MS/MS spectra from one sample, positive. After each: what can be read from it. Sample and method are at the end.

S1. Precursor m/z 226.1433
226.143 <100%> <C12H20NO3+ (precursor)>
209.136 <5%>
208.133 <78%> <C12H18NO2+ (loss of H2O)>
183.101 <4%> <C10H15O3+ (loss of C2H5N)>
167.070 <3%>
166.095 <3%>
165.091 <63%> <C10H13O2+ (loss of C2H7NO)>
149.096 <4%> <C10H13O+ (loss of C2H7NO2)>
148.112 <3%> <C10H14N+ (loss of C2H6O3)>
140.106 <3%> <C8H14NO+ (loss of C4H6O2)>
139.111 <3%>
138.127 <10%> <C9H16N+ (loss of C3H4O3)>
136.112 <5%> <C9H14N+ (loss of C3H6O3)>
123.080 <7%> <C8H11O+ (loss of C4H9NO2)>
122.096 <5%> <C8H12N+ (loss of C4H8O3)>
121.101 <9%> <C9H13+ (loss of C3H7NO3)>
114.091 <7%> <C6H12NO+ (loss of C6H8O2)>
97.065 <4%> <C6H9O+ (loss of C6H11NO2)>
96.080 <6%> <C6H10N+ (loss of C6H10O3)>
95.085 <14%> <C7H11+ (loss of C5H9NO3)>
70.065 <5%> <C4H8N+ (loss of C8H12O3)>
69.070 <4%> <C5H9+ (loss of C7H11NO3)>
Call: Likely formula C12H19NO3 ([M+H]+, ion C12H20NO3+). RT 0.3 min.

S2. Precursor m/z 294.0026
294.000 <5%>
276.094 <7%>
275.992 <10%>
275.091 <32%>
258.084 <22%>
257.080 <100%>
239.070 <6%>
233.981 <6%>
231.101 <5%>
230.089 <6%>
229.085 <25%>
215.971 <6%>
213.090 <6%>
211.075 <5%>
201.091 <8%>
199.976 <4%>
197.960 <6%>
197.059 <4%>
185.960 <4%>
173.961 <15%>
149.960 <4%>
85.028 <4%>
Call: Not annotated. RT 0.3 min.

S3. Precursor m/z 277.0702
277.070 <18%> <C14H13O6+ (precursor)>
261.076 <5%>
260.063 <9%>
259.093 <6%>
259.060 <87%> <C14H11O5+ (loss of H2O)>
258.085 <7%>
233.080 <36%> <C13H13O4+ (loss of CO2)>
232.069 <8%>
231.065 <100%> <C13H11O4+ (loss of CH2O2)>
221.982 <13%>
217.085 <13%>
217.050 <5%> <C12H9O4+ (loss of C2H4O2)>
213.090 <6%>
205.085 <15%> <C12H13O3+ (loss of C2O3)>
203.070 <48%> <C12H11O3+ (loss of C2H2O3)>
177.091 <10%> <C11H13O2+ (loss of C3O4)>
175.075 <8%> <C11H11O2+ (loss of C3H2O4)>
163.148 <9%>
121.101 <6%>
107.085 <7%>
93.070 <7%> <C7H9+ (loss of C7H4O6)>
81.070 <8%> <C6H9+ (loss of C8H4O6)>
Call: Likely formula C14H12O6 ([M+H]+, ion C14H13O6+). RT 0.3 min.

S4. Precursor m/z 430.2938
430.295 <24%> <C26H40NO4+ (precursor)>
413.288 <10%>
412.284 <55%> <C26H38NO3+ (loss of H2O)>
394.274 <14%> <C26H36NO2+ (loss of 2 H2O)>
358.235 <14%>
340.225 <12%>
271.206 <6%>
225.163 <5%> <C17H21+>
216.122 <4%>
215.110 <4%>
214.107 <100%> <C10H16NO4+>
213.163 <4%> <C16H21+>
196.133 <5%> <C11H18NO2+>
196.096 <6%> <C10H14NO3+ from *C(=O)c1c(O)c(C(C)CC)n(C)c1O>
182.117 <26%> <C10H16NO2+>
170.117 <24%> <C9H16NO2+ from *c1c(O)c(C(C)CC)n(C)c1O>
163.146 <4%>
161.132 <19%> <C12H17+>
145.101 <4%> <C11H13+>
121.101 <5%> <C9H13+>
119.085 <5%> <C9H11+>
95.085 <4%> <C7H11+>
Call: Level 2: C26H39NO4 | [M+H]+ | CCC(C)c1c(O)c(C(=O)C2C3C(C)CC(C)CC3C=CC2C2(C)OC2C)c(O)n1C Isomers are not excluded. RT 0.4 min.

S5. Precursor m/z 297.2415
279.231 <97%> <C18H31O2+ (loss of H2O)>
261.220 <32%> <C18H29O+ (loss of 2 H2O)>
214.984 <24%>
196.972 <24%>
183.137 <30%> <C11H19O2+ (loss of C7H14O)>
147.117 <37%> <C11H15+ (loss of C7H18O3)>
135.117 <34%> <C10H15+ (loss of C8H18O3)>
125.096 <38%> <C8H13O+ (loss of C10H20O2)>
123.116 <38%> <C9H15+ (loss of C9H18O3)>
121.101 <36%> <C9H13+ (loss of C9H20O3)>
109.101 <45%> <C8H13+ (loss of C10H20O3)>
107.085 <30%> <C8H11+ (loss of C10H22O3)>
99.080 <72%> <C6H11O+ (loss of C12H22O2)>
97.101 <40%> <C7H13+>
95.085 <98%> <C7H11+>
93.070 <35%> <C7H9+>
83.085 <43%> <C6H11+>
81.070 <100%> <C6H9+>
71.085 <81%> <C5H11+>
69.070 <42%> <C5H9+>
67.054 <58%> <C5H7+>
57.070 <35%> <C4H9+>
Call: Ion formula C18H33O3+; adduct and structure open. RT 0.4 min.

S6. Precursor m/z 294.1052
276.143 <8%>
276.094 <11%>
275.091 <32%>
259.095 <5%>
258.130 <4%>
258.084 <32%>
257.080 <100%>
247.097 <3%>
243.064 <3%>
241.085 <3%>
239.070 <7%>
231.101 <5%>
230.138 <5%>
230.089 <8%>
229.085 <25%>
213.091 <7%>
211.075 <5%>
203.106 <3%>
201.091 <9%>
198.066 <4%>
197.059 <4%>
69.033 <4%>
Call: Not annotated. RT 0.4 min.

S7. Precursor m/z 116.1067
116.107 <100%> <C6H14NO+ (precursor)>
99.100 <2%>
99.080 <8%> <C6H11O+ (loss of NH3)>
99.044 <2%>
98.096 <54%> <C6H12N+ (loss of H2O)>
98.060 <2%>
96.081 <1%>
88.076 <2%>
84.044 <7%>
82.073 <1%>
81.070 <34%> <C6H9+ (loss of H2O + NH3)>
79.054 <5%>
74.060 <3%> <C3H8NO+ (loss of C3H6)>
71.085 <6%> <C5H11+ (loss of CH3NO)>
71.049 <7%> <C4H7O+ (loss of C2H7N)>
70.065 <7%> <C4H8N+ (loss of C2H6O)>
69.070 <4%> <C5H9+ (loss of CH5NO)>
58.065 <2%>
57.070 <18%> <C4H9+ (loss of C2H5NO)>
57.034 <9%> <C3H5O+ (loss of C3H9N)>
56.050 <9%> <C3H6N+ (loss of C3H8O)>
55.054 <2%>
Call: Ion formula C6H14NO+; adduct and structure open. RT 0.4 min.

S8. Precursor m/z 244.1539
244.154 <100%> <C12H22NO4+ (precursor)>
227.146 <5%>
226.143 <85%> <C12H20NO3+ (loss of H2O)>
209.136 <4%>
208.133 <56%> <C12H18NO2+ (loss of 2 H2O)>
193.002 <15%>
183.101 <25%> <C10H15O3+ (loss of C2H7NO)>
174.991 <12%>
165.091 <16%> <C10H13O2+ (loss of C2H9NO2)>
164.106 <5%> <C10H14NO+ (loss of C2H8O3)>
158.024 <4%>
144.102 <4%> <C7H14NO2+ (loss of C5H8O2)>
138.127 <10%> <C9H16N+ (loss of C3H6O4)>
122.096 <7%> <C8H12N+ (loss of C4H10O4)>
121.101 <4%> <C9H13+ (loss of C3H9NO4)>
114.091 <4%> <C6H12NO+ (loss of C6H10O3)>
113.034 <51%>
113.023 <15%> <C5H5O3+ (loss of C7H17NO)>
97.065 <10%> <C6H9O+ (loss of C6H13NO3)>
95.085 <5%> <C7H11+ (loss of C5H11NO4)>
70.065 <10%> <C4H8N+ (loss of C8H14O4)>
69.070 <13%> <C5H9+ (loss of C7H13NO4)>
Call: Ion formula C12H22NO4+; adduct and structure open. RT 0.4 min.

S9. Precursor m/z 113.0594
113.059 <100%> <C6H9O2+ (precursor)>
108.958 <3%>
97.065 <4%>
96.080 <14%>
96.008 <15%>
95.085 <3%>
95.049 <13%> <C6H7O+ (loss of H2O)>
95.024 <2%>
90.947 <8%>
86.060 <6%>
85.065 <6%> <C5H9O+ (loss of CO)>
81.057 <2%>
79.054 <6%>
72.937 <13%>
71.049 <10%> <C4H7O+ (loss of C2H2O)>
70.065 <3%>
70.029 <24%>
69.070 <5%> <C5H9+ (loss of CO2)>
69.033 <58%> <C4H5O+ (loss of C2H4O)>
68.049 <6%>
67.054 <17%> <C5H7+ (loss of CH2O2)>
57.034 <4%> <C3H5O+ (loss of C3H4O)>
Call: Ion formula C6H9O2+; adduct and structure open. RT 0.4 min.
Chance of each structure for C6H10O3 [M+H-H2O]+: (Hydroxyethyl)methacrylate, C=C(C)C(=O)OCCO (14%) | other (86%)

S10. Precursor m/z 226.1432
226.143 <100%> <C12H20NO3+ (precursor)>
209.136 <5%>
208.133 <77%> <C12H18NO2+ (loss of H2O)>
190.122 <4%> <C12H16NO+ (loss of 2 H2O)>
183.101 <5%> <C10H15O3+ (loss of C2H5N)>
166.095 <3%>
165.091 <63%> <C10H13O2+ (loss of C2H7NO)>
164.107 <3%> <C10H14NO+ (loss of C2H6O2)>
149.096 <5%> <C10H13O+ (loss of C2H7NO2)>
139.111 <3%> <C9H15O+ (loss of C3H5NO2)>
138.127 <9%> <C9H16N+ (loss of C3H4O3)>
136.112 <5%> <C9H14N+ (loss of C3H6O3)>
123.080 <7%> <C8H11O+ (loss of C4H9NO2)>
122.096 <5%> <C8H12N+ (loss of C4H8O3)>
121.101 <8%> <C9H13+ (loss of C3H7NO3)>
114.091 <6%> <C6H12NO+ (loss of C6H8O2)>
108.080 <3%>
97.065 <4%> <C6H9O+ (loss of C6H11NO2)>
96.080 <5%> <C6H10N+ (loss of C6H10O3)>
95.085 <14%> <C7H11+ (loss of C5H9NO3)>
70.065 <5%> <C4H8N+ (loss of C8H12O3)>
69.070 <4%> <C5H9+ (loss of C7H11NO3)>
Call: Ion formula C12H20NO3+; adduct and structure open. RT 0.5 min.

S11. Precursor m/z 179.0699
179.069 <91%> <C10H11O3+ (precursor)>
161.059 <100%> <C10H9O2+ (loss of H2O)>
157.017 <13%>
151.075 <18%> <C9H11O2+ (loss of CO)>
138.054 <10%>
137.059 <26%> <C8H9O2+ (loss of C2H2O)>
135.044 <51%> <C8H7O2+ (loss of C2H4O)>
133.064 <92%> <C9H9O+ (loss of CH2O2)>
121.064 <15%> <C8H9O+ (loss of C2H2O2)>
120.044 <45%>
119.049 <32%> <C8H7O+ (loss of C2H4O2)>
109.065 <9%> <C7H9O+ (loss of C3H2O2)>
107.049 <29%> <C7H7O+ (loss of C3H4O2)>
105.070 <62%> <C8H9+ (loss of C2H2O3)>
95.049 <32%> <C6H7O+ (loss of C4H4O2)>
91.054 <16%> <C7H7+ (loss of C3H4O3)>
81.070 <10%> <C6H9+ (loss of C4H2O3)>
79.054 <14%> <C6H7+ (loss of C4H4O3)>
57.070 <13%>
57.034 <10%> <C3H5O+ (loss of C7H6O2)>
56.965 <10%>
55.018 <10%> <C3H3O+ (loss of C7H8O2)>
Call: Ion formula C10H11O3+; adduct and structure open. RT 0.5 min.

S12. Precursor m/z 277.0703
277.070 <23%> <C14H13O6+ (precursor)>
260.064 <8%>
259.060 <89%> <C14H11O5+ (loss of H2O)>
258.084 <6%>
237.072 <8%>
233.080 <36%> <C13H13O4+ (loss of CO2)>
232.068 <9%>
231.065 <100%> <C13H11O4+ (loss of CH2O2)>
217.085 <9%>
213.006 <13%>
205.085 <17%> <C12H13O3+ (loss of C2O3)>
203.070 <47%> <C12H11O3+ (loss of C2H2O3)>
194.996 <7%>
177.090 <10%> <C11H13O2+ (loss of C3O4)>
175.075 <10%> <C11H11O2+ (loss of C3H2O4)>
163.148 <11%>
135.116 <5%>
107.085 <6%>
95.085 <6%>
93.070 <6%> <C7H9+ (loss of C7H4O6)>
81.070 <6%> <C6H9+ (loss of C8H4O6)>
70.065 <10%>
Call: Formula only (level 4): C14H12O6, [M+H]+. RT 0.5 min.

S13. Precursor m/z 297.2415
279.231 <100%> <C18H31O2+ (loss of H2O)>
261.220 <30%> <C18H29O+ (loss of 2 H2O)>
252.068 <37%>
183.137 <30%> <C11H19O2+ (loss of C7H14O)>
163.148 <22%> <C12H19+ (loss of C6H14O3)>
147.116 <32%> <C11H15+ (loss of C7H18O3)>
135.116 <36%> <C10H15+ (loss of C8H18O3)>
125.096 <25%> <C8H13O+ (loss of C10H20O2)>
123.117 <22%> <C9H15+ (loss of C9H18O3)>
121.101 <28%> <C9H13+ (loss of C9H20O3)>
109.101 <45%> <C8H13+ (loss of C10H20O3)>
107.085 <28%> <C8H11+ (loss of C10H22O3)>
99.080 <62%> <C6H11O+ (loss of C12H22O2)>
97.101 <36%> <C7H13+>
95.085 <90%> <C7H11+>
93.070 <30%> <C7H9+>
83.085 <41%> <C6H11+>
81.070 <96%> <C6H9+>
71.085 <63%> <C5H11+>
69.070 <40%> <C5H9+>
67.054 <55%> <C5H7+>
57.070 <24%> <C4H9+>
Call: Ion formula C18H33O3+; adduct and structure open. RT 0.6 min.

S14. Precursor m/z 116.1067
116.107 <100%> <C6H14NO+ (precursor)>
100.112 <1%>
99.044 <2%>
98.096 <11%> <C6H12N+ (loss of H2O)>
98.060 <3%>
97.065 <1%>
88.075 <2%> <C4H10NO+ (loss of C2H4)>
87.068 <2%>
84.044 <3%>
81.070 <3%> <C6H9+ (loss of H2O + NH3)>
74.060 <2%> <C3H8NO+ (loss of C3H6)>
72.081 <2%> <C4H10N+ (loss of C2H4O)>
71.085 <1%>
71.049 <3%> <C4H7O+ (loss of C2H7N)>
70.073 <1%>
70.065 <9%> <C4H8N+ (loss of C2H6O)>
69.070 <6%> <C5H9+ (loss of CH5NO)>
57.070 <32%> <C4H9+ (loss of C2H5NO)>
57.034 <3%> <C3H5O+ (loss of C3H9N)>
56.965 <2%>
56.050 <4%> <C3H6N+ (loss of C3H8O)>
55.054 <1%> <C4H7+ (loss of C2H7NO)>
Call: Ion formula C6H14NO+; adduct and structure open. Possibly formed in the source. RT 0.6 min.

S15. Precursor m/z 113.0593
113.059 <100%> <C6H9O2+ (precursor)>
108.958 <3%>
97.064 <2%>
96.081 <11%>
96.008 <6%>
95.085 <2%>
95.049 <11%> <C6H7O+ (loss of H2O)>
90.947 <7%>
85.065 <6%> <C5H9O+ (loss of CO)>
85.028 <2%>
79.054 <5%>
72.937 <12%>
71.049 <12%> <C4H7O+ (loss of C2H2O)>
70.065 <3%>
70.037 <2%>
70.029 <10%>
69.070 <5%> <C5H9+ (loss of CO2)>
69.033 <62%> <C4H5O+ (loss of C2H4O)>
68.049 <7%>
67.054 <17%> <C5H7+ (loss of CH2O2)>
57.070 <2%>
57.034 <3%> <C3H5O+ (loss of C3H4O)>
Call: Ion formula C6H9O2+; adduct and structure open. RT 0.6 min.
Chance of each structure for C6H10O3 [M+H-H2O]+: (Hydroxyethyl)methacrylate, C=C(C)C(=O)OCCO (14%) | other (86%)

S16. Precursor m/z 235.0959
235.096 <71%> <C13H15O4+ (precursor)>
218.089 <6%>
217.085 <100%> <C13H13O3+ (loss of H2O)>
217.050 <6%>
213.006 <18%>
207.065 <14%> <C11H11O4+ (loss of C2H4)>
194.996 <11%>
193.049 <6%> <C10H9O4+ (loss of C3H6)>
191.070 <30%> <C11H11O3+ (loss of C2H4O)>
189.090 <41%> <C12H13O2+ (loss of CH2O2)>
185.059 <15%> <C12H9O2+ (loss of CH6O2)>
175.075 <32%> <C11H11O2+ (loss of C2H4O2)>
174.067 <12%> <C11H10O2+•>
172.096 <32%>
165.054 <9%> <C9H9O3+ (loss of C4H6O)>
161.096 <20%> <C11H13O+ (loss of C2H2O3)>
144.065 <6%>
136.075 <11%>
121.064 <7%> <C8H9O+ (loss of C5H6O3)>
107.049 <11%> <C7H7O+ (loss of C6H8O3)>
102.055 <6%>
98.060 <5%>
Call: Likely formula C13H14O4 ([M+H]+, ion C13H15O4+). RT 0.6 min.

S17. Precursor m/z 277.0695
277.069 <24%> <C14H13O6+ (precursor)>
260.064 <7%>
259.059 <80%> <C14H11O5+ (loss of H2O)>
258.083 <5%>
237.072 <6%>
235.168 <5%>
233.080 <33%> <C13H13O4+ (loss of CO2)>
232.067 <7%>
231.065 <100%> <C13H11O4+ (loss of CH2O2)>
217.086 <7%>
213.006 <6%>
205.085 <17%> <C12H13O3+ (loss of C2O3)>
203.070 <48%> <C12H11O3+ (loss of C2H2O3)>
177.091 <10%> <C11H13O2+ (loss of C3O4)>
175.075 <12%> <C11H11O2+ (loss of C3H2O4)>
163.148 <10%>
119.085 <5%>
107.085 <6%>
95.085 <7%>
93.069 <6%> <C7H9+ (loss of C7H4O6)>
87.044 <8%> <C4H7O2+ (loss of C10H6O4)>
81.070 <7%> <C6H9+ (loss of C8H4O6)>
Call: Likely formula C14H12O6 ([M+H]+, ion C14H13O6+). RT 0.7 min.

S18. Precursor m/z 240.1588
240.159 <89%> <C13H22NO3+ (precursor)>
222.148 <5%> <C13H20NO2+ (loss of H2O)>
222.095 <6%>
209.164 <5%>
209.136 <7%>
208.133 <100%> <C12H18NO2+ (loss of CH4O)>
199.115 <10%>
198.112 <33%> <C10H16NO3+ (loss of C3H6)>
196.133 <7%> <C11H18NO2+ (loss of C2H4O)>
190.122 <10%> <C12H16NO+ (loss of CH6O2)>
176.106 <8%> <C11H14NO+ (loss of C2H8O2)>
165.090 <10%> <C10H13O2+ (loss of C3H9NO)>
164.106 <10%> <C10H14NO+ (loss of C3H8O2)>
153.091 <6%> <C9H13O2+ (loss of C4H9NO)>
138.127 <28%> <C9H16N+ (loss of C4H6O3)>
136.112 <9%> <C9H14N+ (loss of C4H8O3)>
123.080 <5%> <C8H11O+ (loss of C5H11NO2)>
122.096 <10%> <C8H12N+ (loss of C5H10O3)>
121.101 <13%> <C9H13+ (loss of C4H9NO3)>
96.080 <8%> <C6H10N+ (loss of C7H12O3)>
95.085 <9%> <C7H11+ (loss of C6H11NO3)>
89.059 <5%>
Call: Ion formula C13H22NO3+; adduct and structure open. RT 0.7 min.

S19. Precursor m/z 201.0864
201.087 <4%> <C8H13N2O4+ (precursor)>
184.080 <3%>
183.099 <3%>
183.076 <70%> <C8H11N2O3+ (loss of H2O)>
177.980 <3%>
165.091 <5%>
157.097 <6%> <C7H13N2O2+ (loss of CO2)>
156.085 <3%>
155.081 <100%> <C7H11N2O2+ (loss of CH2O2)>
149.984 <2%>
146.961 <3%>
140.070 <22%> <C7H10NO2+ (loss of CH3NO2)>
139.086 <26%> <C7H11N2O+ (loss of CH2O3)>
137.096 <2%>
131.974 <4%>
128.950 <3%>
127.086 <8%> <C6H11N2O+ (loss of C2H2O3)>
127.050 <3%>
119.085 <2%>
115.050 <2%>
93.070 <2%>
86.060 <6%> <C4H8NO+ (loss of C4H5NO3)>
Call: Likely formula C8H12N2O4 ([M+H]+, ion C8H13N2O4+). RT 0.7 min.

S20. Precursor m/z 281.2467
263.236 <45%> <C18H31O+ (loss of H2O)>
245.226 <59%> <C18H29+ (loss of 2 H2O)>
245.080 <42%>
219.064 <29%>
172.096 <88%>
158.985 <42%>
147.116 <35%> <C11H15+ (loss of C7H18O2)>
133.101 <38%> <C10H13+ (loss of C8H20O2)>
123.116 <31%> <C9H15+ (loss of C9H18O2)>
121.101 <32%> <C9H13+ (loss of C9H20O2)>
111.117 <40%> <C8H15+ (loss of C10H18O2)>
109.101 <51%> <C8H13+ (loss of C10H20O2)>
97.101 <91%> <C7H13+ (loss of C11H20O2)>
97.064 <30%> <C6H9O+ (loss of C12H24O)>
95.085 <84%> <C7H11+ (loss of C11H22O2)>
83.085 <91%> <C6H11+ (loss of C12H22O2)>
81.070 <77%> <C6H9+>
71.049 <30%> <C4H7O+>
69.070 <100%> <C5H9+>
67.054 <37%> <C5H7+>
57.070 <42%> <C4H9+>
55.054 <40%> <C4H7+>
Call: Ion formula C18H33O2+; adduct and structure open. RT 0.8 min.

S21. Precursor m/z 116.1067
116.107 <100%> <C6H14NO+ (precursor)>
99.044 <2%>
98.096 <9%> <C6H12N+ (loss of H2O)>
98.060 <2%>
97.065 <1%>
88.075 <2%> <C4H10NO+ (loss of C2H4)>
87.068 <2%>
87.044 <1%>
81.070 <2%> <C6H9+ (loss of H2O + NH3)>
74.060 <2%> <C3H8NO+ (loss of C3H6)>
73.065 <2%> <C4H9O+ (loss of C2H5N)>
72.081 <2%> <C4H10N+ (loss of C2H4O)>
71.049 <2%> <C4H7O+ (loss of C2H7N)>
70.073 <2%>
70.065 <12%> <C4H8N+ (loss of C2H6O)>
69.070 <7%> <C5H9+ (loss of CH5NO)>
69.033 <1%>
58.029 <1%>
57.070 <32%> <C4H9+ (loss of C2H5NO)>
57.034 <2%> <C3H5O+ (loss of C3H9N)>
56.965 <1%>
56.050 <1%>
Call: Ion formula C6H14NO+; adduct and structure open. RT 0.8 min.

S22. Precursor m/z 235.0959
235.095 <74%> <C13H15O4+ (precursor)>
218.089 <6%>
217.085 <100%> <C13H13O3+ (loss of H2O)>
217.049 <6%>
207.065 <12%> <C11H11O4+ (loss of C2H4)>
193.049 <6%> <C10H9O4+ (loss of C3H6)>
191.070 <31%> <C11H11O3+ (loss of C2H4O)>
189.091 <40%> <C12H13O2+ (loss of CH2O2)>
189.006 <4%>
185.059 <16%> <C12H9O2+ (loss of CH6O2)>
175.075 <30%> <C11H11O2+ (loss of C2H4O2)>
174.067 <9%>
165.054 <9%> <C9H9O3+ (loss of C4H6O)>
161.096 <18%> <C11H13O+ (loss of C2H2O3)>
161.059 <4%>
158.060 <41%>
146.060 <8%>
129.069 <4%>
121.064 <9%> <C8H9O+ (loss of C5H6O3)>
114.091 <3%>
101.059 <5%> <C5H9O2+ (loss of C8H6O2)>
95.049 <4%>
Call: Likely formula C13H14O4 ([M+H]+, ion C13H15O4+). RT 0.8 min.

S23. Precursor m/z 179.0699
179.070 <37%> <C10H11O3+ (precursor)>
161.059 <44%> <C10H9O2+ (loss of H2O)>
151.075 <7%> <C9H11O2+ (loss of CO)>
137.059 <9%>
137.023 <15%>
136.047 <5%>
135.080 <6%>
135.044 <100%> <C8H7O2+ (loss of C2H4O)>
133.064 <23%> <C9H9O+ (loss of CH2O2)>
123.007 <3%>
121.064 <4%>
120.044 <9%>
119.049 <13%>
109.028 <3%>
107.049 <40%> <C7H7O+ (loss of C3H4O2)>
105.070 <23%> <C8H9+ (loss of C2H2O3)>
95.049 <15%> <C6H7O+ (loss of C4H4O2)>
91.054 <5%>
79.054 <8%> <C6H7+ (loss of C4H4O3)>
69.033 <3%>
56.965 <3%>
55.018 <3%>
Call: Level 3: related to the [M+H-H2O]+ ion of Caffeic acid, O=C(O)C=Cc1ccc(O)c(O)c1, with +CH4 (+16.0313 Da). (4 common, 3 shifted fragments) That gives C10H11O3+. The formula is firmer than the structure. RT 0.9 min.

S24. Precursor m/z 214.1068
214.107 <24%> <C10H16NO4+ (precursor)>
196.096 <4%> <C10H14NO3+ (loss of H2O)>
195.065 <3%>
179.070 <4%> <C10H11O3+ (loss of H2O + NH3)>
177.102 <3%>
173.100 <4%>
172.096 <100%> <C8H14NO3+ (loss of C2H2O)>
153.054 <6%> <C8H9O3+ (loss of C2H7NO)>
151.073 <13%>
149.940 <3%>
141.054 <5%> <C7H9O3+ (loss of C3H7NO)>
139.039 <5%> <C7H7O3+ (loss of C3H9NO)>
125.059 <4%> <C7H9O2+ (loss of C3H7NO2)>
111.044 <3%>
97.028 <3%>
95.049 <5%> <C6H7O+ (loss of C4H9NO3)>
86.096 <12%>
85.065 <7%> <C5H9O+ (loss of C5H7NO3)>
81.070 <3%>
81.033 <6%> <C5H5O+ (loss of C5H11NO3)>
57.070 <11%> <C4H9+ (loss of C6H7NO4)>
56.965 <4%>
Call: Ion formula C10H16NO4+; adduct and structure open. RT 0.9 min.

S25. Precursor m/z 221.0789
221.079 <100%> <C12H13O4+ (precursor)>
203.069 <12%> <C12H11O3+ (loss of H2O)>
199.006 <4%>
198.008 <8%>
193.085 <9%> <C11H13O3+ (loss of CO)>
193.049 <3%> <C10H9O4+ (loss of C2H4)>
189.003 <4%>
178.122 <5%>
177.054 <4%> <C10H9O3+ (loss of C2H4O)>
175.111 <3%>
175.075 <20%> <C11H11O2+ (loss of CH2O2)>
173.997 <4%>
161.096 <4%>
161.059 <5%> <C10H9O2+ (loss of C2H4O2)>
147.080 <5%> <C10H11O+ (loss of C2H2O3)>
137.060 <3%> <C8H9O2+ (loss of C4H4O2)>
119.049 <4%> <C8H7O+ (loss of C4H6O3)>
111.044 <16%> <C6H7O2+ (loss of C6H6O2)>
90.977 <5%>
74.931 <5%>
69.033 <10%> <C4H5O+ (loss of C8H8O3)>
58.065 <5%>
Call: Ion formula C12H13O4+; adduct and structure open. RT 1.0 min.

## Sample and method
Sample origin: Alternaria
Instrument: Q Exactive
Time: 3 weeks
Extract: ethyl acetate
Method: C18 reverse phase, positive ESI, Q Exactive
Material: fungal culture extract
Project: Chemical and Genetic Fungal Diversity
